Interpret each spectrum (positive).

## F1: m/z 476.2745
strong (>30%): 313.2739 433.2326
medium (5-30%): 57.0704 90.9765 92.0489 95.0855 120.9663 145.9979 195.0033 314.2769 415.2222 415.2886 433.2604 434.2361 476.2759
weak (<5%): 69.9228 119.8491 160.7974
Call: Main product ions: 433.2326 C19H39NaO7P+, 313.2739 C19H37O3+. C21H44NO7P, [M+Na]+: LPE 16:0 or an isomer (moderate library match). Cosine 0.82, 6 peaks. It comes off at 313 s.

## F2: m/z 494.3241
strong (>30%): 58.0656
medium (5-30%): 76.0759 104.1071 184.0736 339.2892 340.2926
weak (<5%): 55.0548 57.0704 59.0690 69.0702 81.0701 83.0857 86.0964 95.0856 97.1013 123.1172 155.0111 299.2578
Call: Fragment formulas: 339.2892 C21H39O3+, 184.0736 C5H15NO4P+, 104.1071 C5H14NO+, 76.0759 C3H10NO+, 58.0656 C3H8N+. Ion C24H49NO7P+, likely [M+H]+ of C24H48NO7P; structure open. Confidence 0.93. It comes off at 326 s.
Ranked candidates for C24H48NO7P [M+H]+: CCCCCCCCC=CCCCCCCCC(=O)OCC(O)COP(=O)(O)OCCNC (in silico) (0.21); none of these (0.79)

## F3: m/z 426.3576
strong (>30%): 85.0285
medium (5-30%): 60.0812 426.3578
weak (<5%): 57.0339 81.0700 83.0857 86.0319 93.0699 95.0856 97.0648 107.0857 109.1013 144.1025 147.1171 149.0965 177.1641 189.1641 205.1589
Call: Fragments: 85.0285 C4H5O2+, 60.0812 C3H10N+. Level 3: CAR 18:1 | C25H47NO4 | [M+H]+. It comes off at 327 s.

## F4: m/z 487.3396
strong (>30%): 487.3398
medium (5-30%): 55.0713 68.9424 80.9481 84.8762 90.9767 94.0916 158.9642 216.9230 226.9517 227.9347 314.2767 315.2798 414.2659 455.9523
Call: Not annotated. It comes off at 343 s.

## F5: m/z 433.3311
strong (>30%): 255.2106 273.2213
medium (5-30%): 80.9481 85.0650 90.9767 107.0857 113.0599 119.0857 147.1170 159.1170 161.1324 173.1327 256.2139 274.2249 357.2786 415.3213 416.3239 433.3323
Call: Ion formula C27H45O4+; adduct and structure open. Confidence 1.00. It comes off at 353 s.

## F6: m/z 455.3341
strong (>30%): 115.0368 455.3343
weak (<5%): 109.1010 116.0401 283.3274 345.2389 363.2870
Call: Ion C24H48NaO6+, likely [M+Na]+ of C24H48O6; structure open. Confidence 1.00. It comes off at 354 s.

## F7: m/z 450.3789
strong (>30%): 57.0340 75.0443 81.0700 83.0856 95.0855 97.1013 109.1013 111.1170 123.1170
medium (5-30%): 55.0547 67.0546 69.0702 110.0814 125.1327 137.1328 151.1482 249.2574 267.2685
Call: Main product ions: 109.1013 C8H13+, 97.1013 C7H13+, 95.0855 C7H11+, 81.0700 C6H9+, 75.0443 C3H7O2+, 57.0340 C3H5O+. Ion C24H52NO6+, likely [M+NH4]+ of C24H48O6; structure open. Likely class: Fatty Acyls. Confidence 0.96. It comes off at 356 s.

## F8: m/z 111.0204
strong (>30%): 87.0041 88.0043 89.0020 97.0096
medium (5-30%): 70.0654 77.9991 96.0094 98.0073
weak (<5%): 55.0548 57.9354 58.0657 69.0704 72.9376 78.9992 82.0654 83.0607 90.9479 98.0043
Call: Unassigned. It comes off at 361 s.

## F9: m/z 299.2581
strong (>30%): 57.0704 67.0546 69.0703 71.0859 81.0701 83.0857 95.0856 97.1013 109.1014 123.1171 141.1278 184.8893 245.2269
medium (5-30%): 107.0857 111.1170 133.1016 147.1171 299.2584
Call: Peaks explained: 141.1278 C9H17O+, 97.1013 C7H13+, 81.0701 C6H9+, 71.0859 C5H11+, 69.0703 C5H9+, 57.0704 C4H9+. Ion formula C18H35O3+; adduct and structure open. Likely class: Fatty Acyls. Confidence 1.00. It comes off at 364 s.

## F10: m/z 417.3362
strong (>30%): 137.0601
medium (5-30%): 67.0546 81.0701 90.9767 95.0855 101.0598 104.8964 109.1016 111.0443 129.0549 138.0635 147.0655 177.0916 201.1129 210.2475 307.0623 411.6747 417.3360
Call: Ion formula C27H45O3+; adduct and structure open. Confidence 0.95. It comes off at 367 s.

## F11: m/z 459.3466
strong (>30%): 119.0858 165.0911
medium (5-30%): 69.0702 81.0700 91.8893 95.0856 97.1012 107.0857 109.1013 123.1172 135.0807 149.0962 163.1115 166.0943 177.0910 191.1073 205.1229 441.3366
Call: Ion formula C29H47O4+; adduct and structure open. Confidence 1.00. It comes off at 398 s.

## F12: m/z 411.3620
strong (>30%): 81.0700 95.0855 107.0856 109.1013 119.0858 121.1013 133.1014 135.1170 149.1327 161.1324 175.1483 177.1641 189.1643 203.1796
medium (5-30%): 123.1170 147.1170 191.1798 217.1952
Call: Ion formula C29H47O+; adduct and structure open. Likely class: Steroids and steroid derivatives. Confidence 1.00. It comes off at 405 s.

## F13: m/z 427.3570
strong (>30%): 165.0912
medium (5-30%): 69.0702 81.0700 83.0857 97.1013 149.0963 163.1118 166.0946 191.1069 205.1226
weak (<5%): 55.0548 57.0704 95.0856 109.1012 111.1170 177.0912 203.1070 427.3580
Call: Ion formula C29H47O2+; adduct and structure open. Likely class: Prenol lipids. Confidence 0.99. It comes off at 408 s.

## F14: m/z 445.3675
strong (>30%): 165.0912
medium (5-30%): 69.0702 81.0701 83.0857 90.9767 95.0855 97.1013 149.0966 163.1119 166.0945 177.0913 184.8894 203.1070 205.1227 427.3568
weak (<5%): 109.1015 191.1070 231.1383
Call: Fragment formulas: 165.0912 C10H13O2+, 69.0702 C5H9+. Ion formula C29H49O3+; adduct and structure open. Likely class: Prenol lipids. Confidence 1.00. It comes off at 408 s.

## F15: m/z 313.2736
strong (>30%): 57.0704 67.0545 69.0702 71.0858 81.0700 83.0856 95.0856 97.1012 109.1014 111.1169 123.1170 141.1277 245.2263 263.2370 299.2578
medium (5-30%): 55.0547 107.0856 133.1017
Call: Ion formula C19H37O3+; adduct and structure open. Likely class: Fatty Acyls. Confidence 1.00. It comes off at 411 s.

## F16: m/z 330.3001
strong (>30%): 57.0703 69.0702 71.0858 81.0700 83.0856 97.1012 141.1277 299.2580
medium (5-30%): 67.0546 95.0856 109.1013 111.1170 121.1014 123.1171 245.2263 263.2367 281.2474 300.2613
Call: Main product ions: 299.2580 C18H35O3+, 97.1012 C7H13+. Ion formula C19H40NO3+; adduct and structure open. Confidence 1.00. It comes off at 411 s.

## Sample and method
Sample origin: Mus musculus
MS platform: Q Exactive
Material: feces
Dataset: Mono-Colonized GF Reporter Mice
